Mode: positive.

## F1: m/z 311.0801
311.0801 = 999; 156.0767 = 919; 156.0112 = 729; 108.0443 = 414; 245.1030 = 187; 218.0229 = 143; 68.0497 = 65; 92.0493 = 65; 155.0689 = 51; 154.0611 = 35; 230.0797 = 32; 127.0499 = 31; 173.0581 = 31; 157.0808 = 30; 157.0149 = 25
[M+H]+ of Sulfadimethoxine (C12H14N4O4S); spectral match. c1(S(=O)(=O)Nc2cc(OC)nc(OC)n2)ccc(N)cc1 Could also be Sulfadoxine (COc1ncnc(NS(=O)(=O)c2ccc(N)cc2)c1OC). (Benzenoids > Benzene and substituted derivatives). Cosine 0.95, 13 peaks. tR 218 s.
Peak assignments: m/z 92.0493 C6H6N+ | m/z 108.0443 C6H6NO+ | m/z 127.0499 C5H7N2O2+ | m/z 154.0611 C6H8N3O2+ | m/z 156.0112 C6H6NO2S+ | m/z 156.0767 C6H10N3O2+ | m/z 218.0229 C6H8N3O4S+ | m/z 245.1030 C12H13N4O2+ | m/z 311.0801 C12H15N4O4S+ (precursor)

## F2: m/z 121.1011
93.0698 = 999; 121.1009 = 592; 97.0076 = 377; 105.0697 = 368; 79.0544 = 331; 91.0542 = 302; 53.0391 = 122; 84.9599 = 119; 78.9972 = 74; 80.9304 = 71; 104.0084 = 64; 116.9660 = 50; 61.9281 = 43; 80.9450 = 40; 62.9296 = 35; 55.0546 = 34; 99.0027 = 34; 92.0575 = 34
Composition C9H13+; not identified further. (p = 1.00). tR 226 s.
Peak assignments: m/z 53.0391 C4H5+ | m/z 79.0544 C6H7+ | m/z 91.0542 C7H7+ | m/z 93.0698 C7H9+ | m/z 105.0697 C8H9+ | m/z 121.1009 C9H13+ (precursor)

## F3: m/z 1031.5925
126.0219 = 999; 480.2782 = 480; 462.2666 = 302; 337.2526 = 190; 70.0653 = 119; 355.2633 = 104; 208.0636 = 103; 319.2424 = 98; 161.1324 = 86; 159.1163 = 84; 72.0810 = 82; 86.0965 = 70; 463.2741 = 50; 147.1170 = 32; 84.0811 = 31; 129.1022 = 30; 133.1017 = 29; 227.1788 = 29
Composition C52H91N2O14S2+; not identified further. Class: Steroids and steroid derivatives. (p = 1.00). tR 230 s.
Peak assignments: m/z 70.0653 C4H8N+ | m/z 72.0810 C4H10N+ | m/z 86.0965 C5H12N+ | m/z 126.0219 C2H8NO3S+ | m/z 159.1163 C12H15+ | m/z 161.1324 C12H17+ | m/z 208.0636 C7H14NO4S+ | m/z 355.2633 C24H35O2+ | m/z 462.2666 C26H40NO4S+ | m/z 480.2782 C26H42NO5S+
Structure candidates for C26H45NO7S [2M+H]+, most likely first: 0.30 taurohyocholic acid, CC(CCC(=O)NCCS(=O)(=O)O)C1CCC2C3C(O)C(O)C4CC(O)CCC4(C)C3CCC12C | 0.70 none of these

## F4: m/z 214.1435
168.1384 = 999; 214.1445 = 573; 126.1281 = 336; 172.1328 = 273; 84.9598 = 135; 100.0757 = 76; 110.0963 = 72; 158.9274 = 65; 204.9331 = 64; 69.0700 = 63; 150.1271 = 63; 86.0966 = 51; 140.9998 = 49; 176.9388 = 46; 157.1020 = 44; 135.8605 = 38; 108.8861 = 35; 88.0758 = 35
Likely formula C11H19NO3 ([M+H]+, ion C11H20NO3+). (p = 0.84). tR 232 s.
Peak assignments: m/z 69.0700 C5H9+ | m/z 86.0966 C5H12N+ | m/z 100.0757 C5H10NO+ | m/z 110.0963 C7H12N+ | m/z 126.1281 C8H16N+ | m/z 150.1271 C10H16N+ | m/z 168.1384 C10H18NO+ | m/z 172.1328 C9H18NO2+ | m/z 214.1445 C11H20NO3+ (precursor)
Structure candidates for C11H19NO3 [M+H]+, most likely first: 0.18 4-methyl-2-[[(Z)-4-oxopent-2-en-2-yl]amino]pentanoic acid, CC(=O)C=C(C)NC(CC(C)C)C(=O)O | 0.03 CCC(C)C(NC(C)=CC(C)=O)C(=O)O (in silico) | 0.79 none of these

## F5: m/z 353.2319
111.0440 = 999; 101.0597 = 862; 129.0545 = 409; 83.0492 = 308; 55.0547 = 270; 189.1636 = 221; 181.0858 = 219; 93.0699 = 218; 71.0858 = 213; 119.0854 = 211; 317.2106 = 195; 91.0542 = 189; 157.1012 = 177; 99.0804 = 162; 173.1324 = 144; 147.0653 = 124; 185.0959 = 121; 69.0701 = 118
Composition C20H33O5+; not identified further. (p = 1.00). tR 232 s.
Peak assignments: m/z 55.0547 C4H7+ | m/z 69.0701 C5H9+ | m/z 71.0858 C5H11+ | m/z 83.0492 C5H7O+ | m/z 91.0542 C7H7+ | m/z 93.0699 C7H9+ | m/z 99.0804 C6H11O+ | m/z 101.0597 C5H9O2+ | m/z 111.0440 C6H7O2+ | m/z 119.0854 C9H11+ | m/z 129.0545 C6H9O3+ | m/z 147.0653 C6H11O4+ | m/z 157.1012 C12H13+ | m/z 173.1324 C13H17+ | m/z 181.0858 C10H13O3+ | m/z 185.0959 C13H13O+ | m/z 189.1636 C14H21+ | m/z 317.2106 C20H29O3+

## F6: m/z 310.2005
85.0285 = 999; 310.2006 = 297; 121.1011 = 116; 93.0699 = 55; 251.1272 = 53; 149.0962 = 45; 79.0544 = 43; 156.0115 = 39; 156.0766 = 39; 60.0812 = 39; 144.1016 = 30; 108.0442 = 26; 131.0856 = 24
acylcarnitine; CAR 10:3; C17H27NO4; [M+H]+. tR 232 s.
Peak assignments: m/z 79.0544 C6H7+ | m/z 85.0285 C4H5O2+ | m/z 93.0699 C7H9+ | m/z 121.1011 C9H13+ | m/z 149.0962 C10H13O+ | m/z 251.1272 C14H19O4+ | m/z 310.2006 C17H28NO4+ (precursor)

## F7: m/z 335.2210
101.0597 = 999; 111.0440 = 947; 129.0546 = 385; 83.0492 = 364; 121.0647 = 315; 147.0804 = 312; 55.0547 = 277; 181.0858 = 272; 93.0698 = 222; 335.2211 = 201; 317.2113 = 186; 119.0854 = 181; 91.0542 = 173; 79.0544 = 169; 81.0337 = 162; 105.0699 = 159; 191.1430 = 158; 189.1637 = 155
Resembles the [M+H]+ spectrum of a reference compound (CCC=CCC(O)C=CC1C(O)CC2OC(=CCCCC(=O)O)CC21, m/z 351.2166); the precursor differs by -O. So [M+H]+ of C20H30O4. Treat the relationship as a lead only. tR 233 s.
Peak assignments: m/z 55.0547 C4H7+ | m/z 79.0544 C6H7+ | m/z 83.0492 C5H7O+ | m/z 91.0542 C7H7+ | m/z 93.0698 C7H9+ | m/z 101.0597 C5H9O2+ | m/z 105.0699 C8H9+ | m/z 111.0440 C6H7O2+ | m/z 119.0854 C9H11+ | m/z 121.0647 C8H9O+ | m/z 129.0546 C6H9O3+ | m/z 147.0804 C10H11O+ | m/z 181.0858 C10H13O3+ | m/z 317.2113 C20H29O3+ | m/z 335.2211 C20H31O4+ (precursor)

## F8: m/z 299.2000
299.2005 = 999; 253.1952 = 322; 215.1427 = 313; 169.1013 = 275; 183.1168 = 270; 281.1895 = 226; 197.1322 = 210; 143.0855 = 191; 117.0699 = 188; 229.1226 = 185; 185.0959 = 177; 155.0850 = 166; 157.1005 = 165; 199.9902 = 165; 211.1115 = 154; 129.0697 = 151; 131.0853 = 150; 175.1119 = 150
Composition C20H27O2+; not identified further. (p = 1.00). tR 233 s.
Peak assignments: m/z 117.0699 C9H9+ | m/z 129.0697 C10H9+ | m/z 131.0853 C10H11+ | m/z 143.0855 C11H11+ | m/z 155.0850 C12H11+ | m/z 157.1005 C12H13+ | m/z 169.1013 C13H13+ | m/z 175.1119 C12H15O+ | m/z 183.1168 C14H15+ | m/z 185.0959 C13H13O+ | m/z 197.1322 C15H17+ | m/z 211.1115 C15H15O+ | m/z 215.1427 C15H19O+ | m/z 229.1226 C15H17O2+ | m/z 253.1952 C19H25+ | m/z 281.1895 C20H25O+ | m/z 299.2005 C20H27O2+ (precursor)

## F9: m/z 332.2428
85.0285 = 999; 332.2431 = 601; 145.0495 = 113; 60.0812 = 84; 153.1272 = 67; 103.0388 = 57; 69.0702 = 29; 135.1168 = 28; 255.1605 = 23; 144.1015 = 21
acylcarnitine; CAR 10:0;O; C17H33NO5; [M+H]+. Only the carbons, unsaturation and extra oxygens of the chain are known. tR 234 s.
Peak assignments: m/z 60.0812 C3H10N+ | m/z 85.0285 C4H5O2+ | m/z 103.0388 C4H7O3+ | m/z 145.0495 C6H9O4+ | m/z 153.1272 C10H17O+ | m/z 332.2431 C17H34NO5+ (precursor)

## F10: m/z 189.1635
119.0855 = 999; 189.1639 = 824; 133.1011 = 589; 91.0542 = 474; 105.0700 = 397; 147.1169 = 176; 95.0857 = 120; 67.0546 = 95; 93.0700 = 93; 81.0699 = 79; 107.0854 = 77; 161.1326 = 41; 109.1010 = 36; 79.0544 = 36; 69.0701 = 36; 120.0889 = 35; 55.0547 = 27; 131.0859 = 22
Composition C14H21+; not identified further. (p = 1.00). tR 234 s.
Peak assignments: m/z 67.0546 C5H7+ | m/z 81.0699 C6H9+ | m/z 91.0542 C7H7+ | m/z 93.0700 C7H9+ | m/z 95.0857 C7H11+ | m/z 105.0700 C8H9+ | m/z 107.0854 C8H11+ | m/z 119.0855 C9H11+ | m/z 133.1011 C10H13+ | m/z 147.1169 C11H15+ | m/z 161.1326 C12H17+ | m/z 189.1639 C14H21+ (precursor)

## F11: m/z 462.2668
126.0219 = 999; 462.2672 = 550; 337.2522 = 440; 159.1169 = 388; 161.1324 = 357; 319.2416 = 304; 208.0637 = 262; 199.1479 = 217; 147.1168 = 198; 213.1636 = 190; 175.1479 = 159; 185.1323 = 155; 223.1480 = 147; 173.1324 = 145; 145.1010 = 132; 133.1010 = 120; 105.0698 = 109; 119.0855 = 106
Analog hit: taurohyocholic acid | CC(CCC(=O)NCCS(=O)(=O)O)C1CCC2C3C(O)C(O)C4CC(O)CCC4(C)C3CCC12C | [M+H-2H2O]+ | delta -18.0106 | -H2O. That gives C26H40NO4S+. Treat the relationship as a lead only. tR 239 s.
Peak assignments: m/z 105.0698 C8H9+ | m/z 119.0855 C9H11+ | m/z 126.0219 C2H8NO3S+ | m/z 133.1010 C10H13+ | m/z 145.1010 C11H13+ | m/z 147.1168 C11H15+ | m/z 159.1169 C12H15+ | m/z 161.1324 C12H17+ | m/z 173.1324 C13H17+ | m/z 175.1479 C13H19+ | m/z 185.1323 C14H17+ | m/z 199.1479 C15H19+ | m/z 208.0637 C7H14NO4S+ | m/z 213.1636 C16H21+ | m/z 223.1480 C17H19+ | m/z 319.2416 C24H31+ | m/z 337.2522 C24H33O+ | m/z 462.2672 C26H40NO4S+ (precursor)

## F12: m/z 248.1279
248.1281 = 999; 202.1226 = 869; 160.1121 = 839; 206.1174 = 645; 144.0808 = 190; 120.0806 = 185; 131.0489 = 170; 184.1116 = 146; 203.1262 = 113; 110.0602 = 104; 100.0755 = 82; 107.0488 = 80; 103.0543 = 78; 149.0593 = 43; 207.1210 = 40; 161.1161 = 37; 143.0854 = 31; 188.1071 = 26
Likely formula C14H17NO3 ([M+H]+, ion C14H18NO3+). Class: Carboxylic acids and derivatives. (p = 0.99). tR 241 s.
Peak assignments: m/z 100.0755 C5H10NO+ | m/z 103.0543 C8H7+ | m/z 107.0488 C7H7O+ | m/z 110.0602 C6H8NO+ | m/z 120.0806 C8H10N+ | m/z 131.0489 C9H7O+ | m/z 144.0808 C10H10N+ | m/z 149.0593 C9H9O2+ | m/z 160.1121 C11H14N+ | m/z 184.1116 C13H14N+ | m/z 202.1226 C13H16NO+ | m/z 206.1174 C12H16NO2+ | m/z 248.1281 C14H18NO3+ (precursor)
Structure candidates for C14H17NO3 [M+H]+, most likely first: 0.44 2-(4-oxopent-2-en-2-ylamino)-3-phenylpropanoic acid, CC(=O)C=C(C)NC(Cc1ccccc1)C(=O)O | 0.56 none of these

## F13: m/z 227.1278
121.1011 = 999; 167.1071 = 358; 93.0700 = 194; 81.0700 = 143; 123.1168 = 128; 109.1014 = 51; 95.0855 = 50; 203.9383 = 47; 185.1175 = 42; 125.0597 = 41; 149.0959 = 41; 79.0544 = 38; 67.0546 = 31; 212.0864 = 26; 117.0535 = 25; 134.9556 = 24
Likely formula C12H18O4 ([M+H]+, ion C12H19O4+). (p = 0.98). tR 245 s.
Peak assignments: m/z 81.0700 C6H9+ | m/z 93.0700 C7H9+ | m/z 95.0855 C7H11+ | m/z 109.1014 C8H13+ | m/z 121.1011 C9H13+ | m/z 123.1168 C9H15+ | m/z 125.0597 C7H9O2+ | m/z 149.0959 C10H13O+ | m/z 167.1071 C10H15O2+ | m/z 185.1175 C10H17O3+
Structure candidates for C12H18O4 [M+H]+, most likely first: 0.08 CC(=O)OC1CC2C(=O)OC(C)C2CC1C | 0.06 CC(=O)OCC12CCC(C)(C(=O)O1)C2(C)C | 0.86 none of these

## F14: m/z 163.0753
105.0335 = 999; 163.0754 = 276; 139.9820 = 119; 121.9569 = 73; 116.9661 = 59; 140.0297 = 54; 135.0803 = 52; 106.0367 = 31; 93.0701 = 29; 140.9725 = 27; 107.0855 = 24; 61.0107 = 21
Composition C10H11O2+; not identified further. (p = 0.94). tR 250 s.
Peak assignments: m/z 105.0335 C7H5O+ | m/z 135.0803 C9H11O+ | m/z 163.0754 C10H11O2+ (precursor)
Structure candidates, most likely first: 0.05 3-hydroxypropyl benzoate, O=C(OCCCO)c1ccccc1 as [M+H-H2O]+ | 0.05 Benzoylacetone, CC(=O)CC(=O)c1ccccc1 as [M+H]+ | 0.04 Allyl benzoate, C=CCOC(=O)c1ccccc1 as [M+H]+ | 0.86 none of these

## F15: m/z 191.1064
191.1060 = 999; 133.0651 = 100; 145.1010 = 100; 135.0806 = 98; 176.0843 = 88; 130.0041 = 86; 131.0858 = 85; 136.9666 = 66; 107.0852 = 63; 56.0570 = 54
Composition C12H15O2+; not identified further. (p = 0.97). tR 255 s.
Peak assignments: m/z 107.0852 C8H11+ | m/z 131.0858 C10H11+ | m/z 133.0651 C9H9O+ | m/z 135.0806 C9H11O+ | m/z 145.1010 C11H13+ | m/z 191.1060 C12H15O2+ (precursor)
Structure candidates for C12H14O2 [M+H]+, most likely first: 0.05 3,6,8-trimethyl-3,4-dihydrochromen-2-one, Cc1cc(C)c2c(c1)CC(C)C(=O)O2 | 0.05 8-methoxy-5-methyl-3,4-dihydro-1H-naphthalen-2-one, COc1ccc(C)c2c1CC(=O)CC2 | 0.03 6-methoxy-7-methyl-3,4-dihydro-2H-naphthalen-1-one, COc1cc2c(cc1C)C(=O)CCC2 | 0.03 CC1CCC(=O)C2(C)C=CC(=O)C=C12 (in silico) | 0.84 none of these

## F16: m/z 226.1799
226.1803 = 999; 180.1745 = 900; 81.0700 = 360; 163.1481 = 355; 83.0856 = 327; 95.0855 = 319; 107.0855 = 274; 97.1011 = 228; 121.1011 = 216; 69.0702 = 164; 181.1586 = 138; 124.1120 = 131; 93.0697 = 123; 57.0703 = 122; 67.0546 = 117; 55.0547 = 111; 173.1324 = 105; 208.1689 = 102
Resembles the [M+H-H2O]+ spectrum of FA 13:1;O2 (m/z 227.1642); the precursor differs by +HN -O. That gives C13H24NO2+. Suggests O replaced by NH (such as acid to amide). The link is tentative. tR 258 s.
Peak assignments: m/z 55.0547 C4H7+ | m/z 57.0703 C4H9+ | m/z 67.0546 C5H7+ | m/z 69.0702 C5H9+ | m/z 81.0700 C6H9+ | m/z 83.0856 C6H11+ | m/z 93.0697 C7H9+ | m/z 95.0855 C7H11+ | m/z 97.1011 C7H13+ | m/z 107.0855 C8H11+ | m/z 121.1011 C9H13+ | m/z 124.1120 C8H14N+ | m/z 163.1481 C12H19+ | m/z 180.1745 C12H22N+ | m/z 181.1586 C12H21O+ | m/z 226.1803 C13H24NO2+ (precursor)

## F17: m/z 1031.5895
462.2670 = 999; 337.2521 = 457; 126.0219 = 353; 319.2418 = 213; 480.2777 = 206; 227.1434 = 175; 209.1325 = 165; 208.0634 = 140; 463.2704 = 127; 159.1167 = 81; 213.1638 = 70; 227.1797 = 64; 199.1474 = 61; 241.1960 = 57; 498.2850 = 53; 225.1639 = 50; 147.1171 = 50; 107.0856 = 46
Composition C52H91N2O14S2+; not identified further. Class: Steroids and steroid derivatives. (p = 1.00). tR 260 s.
Peak assignments: m/z 107.0856 C8H11+ | m/z 126.0219 C2H8NO3S+ | m/z 147.1171 C11H15+ | m/z 159.1167 C12H15+ | m/z 199.1474 C15H19+ | m/z 208.0634 C7H14NO4S+ | m/z 213.1638 C16H21+ | m/z 225.1639 C17H21+ | m/z 227.1434 C16H19O+ | m/z 227.1797 C17H23+ | m/z 462.2670 C26H40NO4S+ | m/z 480.2777 C26H42NO5S+
Structure candidates for C26H45NO7S [2M+H]+, most likely first: 0.30 Taurocholic acid, CC(CCC(=O)NCCS(=O)(=O)O)C1CCC2C3C(O)CC4CC(O)CCC4(C)C3CC(O)C12C | 0.70 none of these

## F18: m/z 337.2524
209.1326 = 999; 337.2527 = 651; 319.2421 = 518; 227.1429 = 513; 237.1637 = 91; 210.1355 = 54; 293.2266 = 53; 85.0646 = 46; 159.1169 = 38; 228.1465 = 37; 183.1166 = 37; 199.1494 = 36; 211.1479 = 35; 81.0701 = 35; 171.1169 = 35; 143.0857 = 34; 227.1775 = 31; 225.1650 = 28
Tentative composition C24H33O+. (p = 0.84). tR 263 s.
Peak assignments: m/z 85.0646 C5H9O+ | m/z 209.1326 C16H17+ | m/z 227.1429 C16H19O+ | m/z 237.1637 C18H21+ | m/z 293.2266 C22H29+ | m/z 319.2421 C24H31+ | m/z 337.2527 C24H33O+ (precursor)

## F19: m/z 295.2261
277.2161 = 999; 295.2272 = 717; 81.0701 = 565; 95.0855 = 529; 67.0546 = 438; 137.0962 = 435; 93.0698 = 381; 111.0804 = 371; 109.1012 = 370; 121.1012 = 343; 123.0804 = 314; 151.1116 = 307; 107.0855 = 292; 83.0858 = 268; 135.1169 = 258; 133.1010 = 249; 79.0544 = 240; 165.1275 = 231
Composition C18H31O3+; not identified further. (p = 1.00). tR 264 s.
Peak assignments: m/z 67.0546 C5H7+ | m/z 79.0544 C6H7+ | m/z 81.0701 C6H9+ | m/z 83.0858 C6H11+ | m/z 93.0698 C7H9+ | m/z 95.0855 C7H11+ | m/z 107.0855 C8H11+ | m/z 109.1012 C8H13+ | m/z 111.0804 C7H11O+ | m/z 121.1012 C9H13+ | m/z 123.0804 C8H11O+ | m/z 133.1010 C10H13+ | m/z 135.1169 C10H15+ | m/z 137.0962 C9H13O+ | m/z 151.1116 C10H15O+ | m/z 165.1275 C11H17O+ | m/z 277.2161 C18H29O2+ | m/z 295.2272 C18H31O3+ (precursor)

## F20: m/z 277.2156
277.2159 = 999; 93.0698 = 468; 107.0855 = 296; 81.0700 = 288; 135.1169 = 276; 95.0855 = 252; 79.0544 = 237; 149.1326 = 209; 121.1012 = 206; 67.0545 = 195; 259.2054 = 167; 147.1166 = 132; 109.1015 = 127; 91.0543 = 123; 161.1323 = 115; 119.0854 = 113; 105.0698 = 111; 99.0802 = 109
Composition C18H29O2+; not identified further. (p = 1.00). tR 264 s.
Peak assignments: m/z 67.0545 C5H7+ | m/z 79.0544 C6H7+ | m/z 81.0700 C6H9+ | m/z 91.0543 C7H7+ | m/z 93.0698 C7H9+ | m/z 95.0855 C7H11+ | m/z 99.0802 C6H11O+ | m/z 105.0698 C8H9+ | m/z 107.0855 C8H11+ | m/z 109.1015 C8H13+ | m/z 119.0854 C9H11+ | m/z 121.1012 C9H13+ | m/z 135.1169 C10H15+ | m/z 147.1166 C11H15+ | m/z 149.1326 C11H17+ | m/z 161.1323 C12H17+ | m/z 259.2054 C18H27O+ | m/z 277.2159 C18H29O2+ (precursor)

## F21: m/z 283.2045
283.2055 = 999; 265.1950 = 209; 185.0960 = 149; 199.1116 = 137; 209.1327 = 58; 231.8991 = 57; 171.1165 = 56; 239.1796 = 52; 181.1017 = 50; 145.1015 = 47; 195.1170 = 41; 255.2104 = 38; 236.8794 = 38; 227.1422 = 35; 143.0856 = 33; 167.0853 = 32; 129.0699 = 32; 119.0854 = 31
Tentative composition C20H27O+. (p = 0.56). tR 265 s.
Peak assignments: m/z 119.0854 C9H11+ | m/z 129.0699 C10H9+ | m/z 143.0856 C11H11+ | m/z 145.1015 C11H13+ | m/z 167.0853 C13H11+ | m/z 171.1165 C13H15+ | m/z 181.1017 C14H13+ | m/z 185.0960 C13H13O+ | m/z 195.1170 C15H15+ | m/z 199.1116 C14H15O+ | m/z 209.1327 C16H17+ | m/z 227.1422 C16H19O+ | m/z 239.1796 C18H23+ | m/z 255.2104 C19H27+ | m/z 265.1950 C20H25+ | m/z 283.2055 C20H27O+ (precursor)

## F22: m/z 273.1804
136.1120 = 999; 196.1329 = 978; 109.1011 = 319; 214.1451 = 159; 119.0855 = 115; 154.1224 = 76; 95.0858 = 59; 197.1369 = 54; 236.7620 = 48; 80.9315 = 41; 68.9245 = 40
Likely formula C13H21NO4 ([M+NH4]+, ion C13H25N2O4+). (p = 0.96). tR 267 s.
Peak assignments: m/z 95.0858 C7H11+ | m/z 109.1011 C8H13+ | m/z 119.0855 C9H11+ | m/z 136.1120 C9H14N+ | m/z 154.1224 C9H16NO+ | m/z 196.1329 C11H18NO2+

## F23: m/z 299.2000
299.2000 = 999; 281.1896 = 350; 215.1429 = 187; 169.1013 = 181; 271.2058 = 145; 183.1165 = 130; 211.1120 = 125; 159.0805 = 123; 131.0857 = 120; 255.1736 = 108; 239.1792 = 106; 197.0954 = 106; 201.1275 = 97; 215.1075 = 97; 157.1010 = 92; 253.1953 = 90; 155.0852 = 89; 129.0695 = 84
Composition C20H27O2+; not identified further. (p = 1.00). tR 269 s.
Peak assignments: m/z 129.0695 C10H9+ | m/z 131.0857 C10H11+ | m/z 155.0852 C12H11+ | m/z 157.1010 C12H13+ | m/z 159.0805 C11H11O+ | m/z 169.1013 C13H13+ | m/z 183.1165 C14H15+ | m/z 197.0954 C14H13O+ | m/z 201.1275 C14H17O+ | m/z 211.1120 C15H15O+ | m/z 215.1075 C14H15O2+ | m/z 215.1429 C15H19O+ | m/z 239.1792 C18H23+ | m/z 253.1953 C19H25+ | m/z 255.1736 C18H23O+ | m/z 271.2058 C19H27O+ | m/z 281.1896 C20H25O+ | m/z 299.2000 C20H27O2+ (precursor)

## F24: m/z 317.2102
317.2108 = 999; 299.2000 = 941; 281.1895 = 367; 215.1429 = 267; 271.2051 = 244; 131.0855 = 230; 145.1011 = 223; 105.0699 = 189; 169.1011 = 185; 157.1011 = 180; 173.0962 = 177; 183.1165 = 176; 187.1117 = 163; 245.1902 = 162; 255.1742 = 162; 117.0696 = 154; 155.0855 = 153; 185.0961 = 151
Composition C20H29O3+; not identified further. (p = 1.00). tR 270 s.
Peak assignments: m/z 105.0699 C8H9+ | m/z 117.0696 C9H9+ | m/z 131.0855 C10H11+ | m/z 145.1011 C11H13+ | m/z 155.0855 C12H11+ | m/z 157.1011 C12H13+ | m/z 169.1011 C13H13+ | m/z 173.0962 C12H13O+ | m/z 183.1165 C14H15+ | m/z 185.0961 C13H13O+ | m/z 187.1117 C13H15O+ | m/z 215.1429 C15H19O+ | m/z 245.1902 C17H25O+ | m/z 255.1742 C18H23O+ | m/z 271.2051 C19H27O+ | m/z 281.1895 C20H25O+ | m/z 299.2000 C20H27O2+ | m/z 317.2108 C20H29O3+ (precursor)

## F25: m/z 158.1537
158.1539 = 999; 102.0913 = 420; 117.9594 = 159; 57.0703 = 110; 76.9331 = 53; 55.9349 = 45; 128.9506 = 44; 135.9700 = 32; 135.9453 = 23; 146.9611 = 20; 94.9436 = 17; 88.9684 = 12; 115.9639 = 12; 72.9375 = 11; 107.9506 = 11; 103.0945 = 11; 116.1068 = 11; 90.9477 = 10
Likely formula C9H19NO ([M+H]+, ion C9H20NO+). (p = 0.93). tR 276 s.
Peak assignments: m/z 57.0703 C4H9+ | m/z 102.0913 C5H12NO+ | m/z 158.1539 C9H20NO+ (precursor)

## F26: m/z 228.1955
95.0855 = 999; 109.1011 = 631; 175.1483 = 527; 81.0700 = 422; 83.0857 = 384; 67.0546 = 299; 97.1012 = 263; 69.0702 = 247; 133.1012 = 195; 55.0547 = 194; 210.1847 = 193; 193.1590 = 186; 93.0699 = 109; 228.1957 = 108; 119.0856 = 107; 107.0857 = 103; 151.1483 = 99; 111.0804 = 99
Composition C13H26NO2+; not identified further. Class: Fatty Acyls. (p = 1.00). tR 280 s.
Peak assignments: m/z 55.0547 C4H7+ | m/z 67.0546 C5H7+ | m/z 69.0702 C5H9+ | m/z 81.0700 C6H9+ | m/z 83.0857 C6H11+ | m/z 93.0699 C7H9+ | m/z 95.0855 C7H11+ | m/z 97.1012 C7H13+ | m/z 107.0857 C8H11+ | m/z 109.1011 C8H13+ | m/z 111.0804 C7H11O+ | m/z 119.0856 C9H11+ | m/z 133.1012 C10H13+ | m/z 151.1483 C11H19+ | m/z 175.1483 C13H19+ | m/z 193.1590 C13H21O+ | m/z 210.1847 C13H24NO+ | m/z 228.1957 C13H26NO2+ (precursor)

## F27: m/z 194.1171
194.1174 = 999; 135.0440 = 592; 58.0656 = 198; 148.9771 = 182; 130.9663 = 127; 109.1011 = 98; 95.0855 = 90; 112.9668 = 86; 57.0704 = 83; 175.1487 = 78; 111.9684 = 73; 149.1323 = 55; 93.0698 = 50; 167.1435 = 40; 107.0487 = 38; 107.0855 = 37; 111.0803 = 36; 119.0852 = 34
Composition C11H16NO2+; not identified further. (p = 1.00). tR 285 s.
Peak assignments: m/z 57.0704 C4H9+ | m/z 58.0656 C3H8N+ | m/z 93.0698 C7H9+ | m/z 95.0855 C7H11+ | m/z 107.0487 C7H7O+ | m/z 107.0855 C8H11+ | m/z 109.1011 C8H13+ | m/z 111.0803 C7H11O+ | m/z 119.0852 C9H11+ | m/z 135.0440 C8H7O2+ | m/z 194.1174 C11H16NO2+ (precursor)
Structure candidates for C11H16NO2 [M]+, most likely first: 0.38 (4-carboxyphenyl)methyl-trimethylazanium, C[N+](C)(C)Cc1ccc(C(=O)O)cc1 | 0.62 none of these

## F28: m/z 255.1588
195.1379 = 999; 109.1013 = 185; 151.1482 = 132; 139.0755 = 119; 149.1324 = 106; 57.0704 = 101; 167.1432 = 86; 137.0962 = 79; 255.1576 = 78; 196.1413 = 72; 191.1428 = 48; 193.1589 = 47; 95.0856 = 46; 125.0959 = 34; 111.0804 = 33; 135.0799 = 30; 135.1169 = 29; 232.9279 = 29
Composition C14H23O4+; not identified further. (p = 0.99). tR 287 s.
Peak assignments: m/z 57.0704 C4H9+ | m/z 95.0856 C7H11+ | m/z 109.1013 C8H13+ | m/z 137.0962 C9H13O+ | m/z 139.0755 C8H11O2+ | m/z 149.1324 C11H17+ | m/z 151.1482 C11H19+ | m/z 167.1432 C11H19O+ | m/z 191.1428 C13H19O+ | m/z 193.1589 C13H21O+ | m/z 195.1379 C12H19O2+ | m/z 255.1576 C14H23O4+ (precursor)

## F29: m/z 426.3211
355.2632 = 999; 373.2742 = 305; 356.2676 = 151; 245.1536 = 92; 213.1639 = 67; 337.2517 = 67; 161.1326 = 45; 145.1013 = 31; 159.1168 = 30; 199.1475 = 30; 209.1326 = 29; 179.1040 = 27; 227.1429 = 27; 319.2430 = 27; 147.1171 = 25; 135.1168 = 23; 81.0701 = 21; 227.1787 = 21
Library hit: cholic acid; C24H40O5; [M+NH4]+; CC(CCC(=O)O)C1CCC2C3C(O)CC4CC(O)CCC4(C)C3CC(O)C12C. tR 296 s.
Peak assignments: m/z 81.0701 C6H9+ | m/z 135.1168 C10H15+ | m/z 145.1013 C11H13+ | m/z 147.1171 C11H15+ | m/z 159.1168 C12H15+ | m/z 161.1326 C12H17+ | m/z 199.1475 C15H19+ | m/z 209.1326 C16H17+ | m/z 213.1639 C16H21+ | m/z 227.1429 C16H19O+ | m/z 227.1787 C17H23+ | m/z 337.2517 C24H33O+ | m/z 355.2632 C24H35O2+ | m/z 373.2742 C24H37O3+

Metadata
Organism: Mus musculus
Mass spectrometer: Q Exactive
Study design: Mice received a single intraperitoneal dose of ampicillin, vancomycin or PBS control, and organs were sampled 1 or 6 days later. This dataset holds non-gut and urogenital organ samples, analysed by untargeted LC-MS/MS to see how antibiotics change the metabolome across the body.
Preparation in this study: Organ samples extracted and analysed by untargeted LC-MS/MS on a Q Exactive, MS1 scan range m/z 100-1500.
Sex: female
Material: lung
Data set: ABX 3D Mouse Plates 22-28
